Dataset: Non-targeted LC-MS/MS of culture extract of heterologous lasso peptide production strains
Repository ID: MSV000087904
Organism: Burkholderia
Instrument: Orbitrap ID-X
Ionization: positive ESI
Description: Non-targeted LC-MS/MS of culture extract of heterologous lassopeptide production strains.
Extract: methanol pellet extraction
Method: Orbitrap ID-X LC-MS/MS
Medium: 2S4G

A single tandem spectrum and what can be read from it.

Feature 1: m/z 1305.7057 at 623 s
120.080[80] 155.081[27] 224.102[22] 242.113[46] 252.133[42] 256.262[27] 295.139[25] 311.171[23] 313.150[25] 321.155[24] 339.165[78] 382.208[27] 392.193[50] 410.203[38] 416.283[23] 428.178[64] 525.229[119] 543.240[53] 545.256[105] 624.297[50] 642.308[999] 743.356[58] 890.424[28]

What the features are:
1 (1305.7057): No confident match or formula.
